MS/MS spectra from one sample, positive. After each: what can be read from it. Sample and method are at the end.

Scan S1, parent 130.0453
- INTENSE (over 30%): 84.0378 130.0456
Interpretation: The ion is best explained as C6H6F2N+. Elutes at 0.3 min.

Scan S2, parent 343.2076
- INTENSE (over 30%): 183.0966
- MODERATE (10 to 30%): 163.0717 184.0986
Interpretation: Composition C16H32NaO6+; not identified further. Confidence 0.97. Elutes at 1.5 min.

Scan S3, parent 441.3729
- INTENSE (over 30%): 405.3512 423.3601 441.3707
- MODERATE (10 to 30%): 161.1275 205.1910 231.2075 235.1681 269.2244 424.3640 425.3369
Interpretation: Peaks explained: 425.3369 C29H45O2+, 423.3601 C30H47O+, 405.3512 C30H45+, 269.2244 C20H29+, 235.1681 C15H23O2+, 231.2075 C17H27+. C30H49O2+; most likely C30H48O2 as [M+H]+. No structure assigned. Confidence 0.95. Elutes at 5.5 min.

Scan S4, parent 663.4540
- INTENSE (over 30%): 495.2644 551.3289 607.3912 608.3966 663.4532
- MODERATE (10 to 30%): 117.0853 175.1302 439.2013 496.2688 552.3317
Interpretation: C42H63O4P, [M+H]+: Tris(2,4-di-tert-butylphenyl)phosphate or an isomer (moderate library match). CC(C)(C)c1ccc(OP(=O)(Oc2ccc(C(C)(C)C)cc2C(C)(C)C)Oc2ccc(C(C)(C)C)cc2C(C)(C)C)c(C(C)(C)C)c1. Elutes at 6.3 min.

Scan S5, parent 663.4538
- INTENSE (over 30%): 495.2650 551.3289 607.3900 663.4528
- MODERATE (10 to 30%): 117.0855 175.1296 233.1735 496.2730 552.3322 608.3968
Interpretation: Level 3: C42H63O4P | [M+H]+ | Tris(2,4-di-tert-butylphenyl)phosphate or isomer | CC(C)(C)c1ccc(OP(=O)(Oc2ccc(C(C)(C)C)cc2C(C)(C)C)Oc2ccc(C(C)(C)C)cc2C(C)(C)C)c(C(C)(C)C)c1. Elutes at 6.4 min.

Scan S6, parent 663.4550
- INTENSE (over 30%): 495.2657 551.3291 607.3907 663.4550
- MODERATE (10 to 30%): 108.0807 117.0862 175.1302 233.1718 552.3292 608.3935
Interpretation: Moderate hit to Tris(2,4-di-tert-butylphenyl)phosphate, CC(C)(C)c1ccc(OP(=O)(Oc2ccc(C(C)(C)C)cc2C(C)(C)C)Oc2ccc(C(C)(C)C)cc2C(C)(C)C)c(C(C)(C)C)c1; C42H63O4P as [M+H]+. The formula is firmer than the structure. Elutes at 6.4 min.

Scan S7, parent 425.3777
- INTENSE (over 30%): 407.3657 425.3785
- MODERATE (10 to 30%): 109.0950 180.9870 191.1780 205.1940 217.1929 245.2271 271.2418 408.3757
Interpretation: Composition C30H49O+; not identified further. Confidence 1.00. Elutes at 6.5 min.

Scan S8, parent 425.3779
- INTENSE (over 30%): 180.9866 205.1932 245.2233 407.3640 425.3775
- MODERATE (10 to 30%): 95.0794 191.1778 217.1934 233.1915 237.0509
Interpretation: Composition C30H49O+; not identified further. Confidence 1.00. Elutes at 6.5 min.

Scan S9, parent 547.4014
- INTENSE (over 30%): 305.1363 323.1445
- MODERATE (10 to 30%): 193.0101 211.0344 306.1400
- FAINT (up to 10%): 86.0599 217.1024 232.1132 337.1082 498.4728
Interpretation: C33H55O6+; most likely C33H54O6 as [M+H]+. No structure assigned. Class: Benzene and substituted derivatives. Confidence 0.91. Elutes at 7.2 min.
Chance of each structure for C33H54O6 [M+H]+: Tris(2-ethylhexyl)trimellitate, CCCCC(CC)COC(=O)c1ccc(C(=O)OCC(CC)CCCC)c(C(=O)OCC(CC)CCCC)c1, p=30% | trioctyl benzene-1,2,4-tricarboxylate, CCCCCCCCOC(=O)c1ccc(C(=O)OCCCCCCCC)c(C(=O)OCCCCCCCC)c1, p=20% | CCCCCC(C)COC(=O)c1ccc(C(=O)OCCC(C)CCCC)c(C(=O)OCCCCC(C)CC)c1, p=3% | none of these, p=47%

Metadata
Species: Homo sapiens
Instrument: maXis
Study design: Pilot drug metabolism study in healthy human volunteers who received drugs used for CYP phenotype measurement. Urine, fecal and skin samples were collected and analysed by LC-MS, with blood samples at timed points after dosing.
Sample metadata: clinical group: healthy; material: skin
Data set: DrugMetabolism
Accession: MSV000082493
